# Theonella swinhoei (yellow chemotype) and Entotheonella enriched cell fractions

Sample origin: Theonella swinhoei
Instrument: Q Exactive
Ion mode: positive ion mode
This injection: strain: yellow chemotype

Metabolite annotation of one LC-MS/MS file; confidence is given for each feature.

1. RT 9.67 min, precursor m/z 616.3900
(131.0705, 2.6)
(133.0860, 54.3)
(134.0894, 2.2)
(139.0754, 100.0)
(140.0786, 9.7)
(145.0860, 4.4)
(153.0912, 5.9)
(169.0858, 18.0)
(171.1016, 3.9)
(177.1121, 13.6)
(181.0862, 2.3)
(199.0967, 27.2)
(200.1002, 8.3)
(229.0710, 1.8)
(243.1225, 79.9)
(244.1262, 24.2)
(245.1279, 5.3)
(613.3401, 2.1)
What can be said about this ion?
No annotation.

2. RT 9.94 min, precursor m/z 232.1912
(56.0504, 16.3) <C3H6N+>
(57.0344, 1.4)
(74.0609, 1.1)
(104.0711, 100.0) <C4H10NO2+>
(105.0743, 4.8)
(128.1436, 3.9)
(232.1907, 12.0) <C12H26NO3+ (precursor)>
Which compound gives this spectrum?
Composition C12H26NO3+; not identified further. Likely class: Carboxylic acids and derivatives. Estimated probability 0.94.

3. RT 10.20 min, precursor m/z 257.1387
(107.0860, 8.2) <C8H11+>
(111.0809, 12.7) <C7H11O+>
(113.0602, 17.5) <C6H9O2+>
(121.1017, 6.4) <C9H13+>
(133.1013, 8.0)
(147.1169, 23.2) <C11H15+>
(149.0962, 11.2) <C10H13O+>
(151.1119, 10.4) <C10H15O+>
(153.0910, 12.1) <C9H13O2+>
(165.1276, 10.8) <C11H17O+ loss of C2H4O4>
(175.1118, 17.0) <C12H15O+ loss of CH6O4>
(193.1225, 88.4) <C12H17O2+ loss of CH2O2 + H2O>
(194.1259, 13.0)
(211.1329, 100.0) <C12H19O3+ loss of CH2O2>
(212.1361, 14.4)
(221.1172, 16.1) <C13H17O3+ loss of 2 H2O>
(239.1277, 22.5) <C13H19O4+ loss of H2O>
(257.1386, 14.0) <C13H21O5+ (precursor)>
Annotation?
C13H21O5+; most likely C13H20O5 as [M+H]+. No structure assigned. Estimated probability 0.85.

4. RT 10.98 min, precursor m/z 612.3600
(87.0447, 8.8) <C4H7O2+>
(89.0603, 70.0) <C4H9O2+>
(107.0860, 5.5) <C8H11+>
(113.0601, 20.0) <C6H9O2+>
(133.0861, 42.3)
(135.0806, 8.3) <C9H11O+>
(153.0910, 4.7) <C9H13O2+>
(163.0754, 15.7) <C10H11O2+>
(176.0938, 7.2)
(177.1126, 5.2) <C8H17O4+>
(179.1067, 6.5) <C11H15O2+>
(181.0862, 15.5) <C10H13O3+>
(181.1223, 19.3) <C11H17O2+>
(183.1017, 10.6) <C10H15O3+>
(207.1017, 8.9) <C12H15O3+>
(225.1121, 100.0) <C12H17O4+>
(226.1155, 13.1)
(227.1281, 18.4) <C12H19O4+>
What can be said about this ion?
C28H54NO13+; most likely C28H50O13 as [M+NH4]+. No structure assigned. Estimated probability 0.92.

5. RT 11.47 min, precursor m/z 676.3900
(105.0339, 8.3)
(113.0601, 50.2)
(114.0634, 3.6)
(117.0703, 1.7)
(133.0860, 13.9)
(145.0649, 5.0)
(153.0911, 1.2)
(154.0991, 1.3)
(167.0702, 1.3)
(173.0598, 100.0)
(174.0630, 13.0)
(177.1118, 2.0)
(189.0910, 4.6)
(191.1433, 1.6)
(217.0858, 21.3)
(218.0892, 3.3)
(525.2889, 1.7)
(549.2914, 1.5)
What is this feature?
No annotation.

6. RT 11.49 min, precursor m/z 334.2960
(58.0660, 7.5) <C3H8N+>
(69.0706, 6.9) <C5H9+>
(83.0862, 6.4) <C6H11+>
(87.0448, 11.5) <C4H7O2+>
(89.0603, 6.1)
(100.0762, 9.3) <C5H10NO+>
(105.0339, 17.3)
(113.0602, 16.7) <C6H9O2+>
(149.0238, 7.1)
(162.1126, 18.3) <C7H16NO3+>
(210.2217, 80.9)
(211.2251, 11.3)
(228.2323, 58.4) <C14H30NO+>
(229.2356, 9.3)
(254.2475, 17.4) <C16H32NO+ loss of C2H8O3>
(316.2844, 100.0) <C18H38NO3+ loss of H2O>
(317.2880, 23.3)
(334.2951, 36.8) <C18H40NO4+ (precursor)>
Annotation?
C18H40NO4+; most likely C18H39NO4 as [M+H]+. No structure assigned. Estimated probability 0.92.

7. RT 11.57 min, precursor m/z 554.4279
(73.0292, 16.7) <C3H5O2+>
(89.0604, 100.0) <C4H9O2+>
(105.0341, 13.3) <C7H5O+>
(113.0602, 87.9) <C6H9O2+>
(132.1021, 13.4) <C6H14NO2+>
(133.0862, 27.2)
(167.0706, 22.0) <C9H11O3+>
(254.2478, 45.9) <C16H32NO+>
(272.2583, 51.7) <C16H34NO2+>
(298.2741, 16.8) <C18H36NO2+>
(316.2847, 55.3) <C18H38NO3+>
(360.3109, 16.1) <C20H42NO4+>
(382.2435, 22.0) <C17H36NO8+>
(386.3264, 19.7)
(404.3370, 21.5) <C22H46NO5+>
(536.4160, 84.3) <C28H58NO8+ loss of H2O>
(537.4193, 28.7)
(554.4268, 20.0) <C28H60NO9+ (precursor)>
Annotation?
C28H60NO9+; most likely C28H59NO9 as [M+H]+. No structure assigned. Estimated probability 0.78.

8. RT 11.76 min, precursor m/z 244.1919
(81.0706, 20.8) <C6H9+>
(83.0862, 20.4) <C6H11+>
(93.0705, 6.2) <C7H9+>
(95.0861, 17.1) <C7H11+>
(97.0654, 6.2) <C6H9O+>
(97.1018, 13.3) <C7H13+>
(107.0860, 13.1) <C8H11+>
(111.0809, 6.8) <C7H11O+>
(121.1016, 12.3) <C9H13+>
(163.1483, 42.1) <C12H19+ loss of CH7NO3>
(164.1517, 6.0)
(173.1326, 11.8) <C13H17+ loss of H9NO3>
(180.1748, 76.4) <C12H22N+ loss of CH2O2 + H2O>
(181.1588, 15.4) <C12H21O+ loss of CH5NO2>
(181.1780, 10.7)
(198.1854, 13.0) <C12H24NO+ loss of CH2O2>
(226.1803, 100.0) <C13H24NO2+ loss of H2O>
(227.1835, 15.6)
Best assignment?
C13H26NO3+; most likely C13H25NO3 as [M+H]+. No structure assigned. Likely class: Fatty Acyls. Estimated probability 0.97.
Possible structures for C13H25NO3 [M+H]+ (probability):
- 13-amino-13-oxotridecanoic acid, NC(=O)CCCCCCCCCCCC(=O)O (in silico): 0.21
- other: 0.79
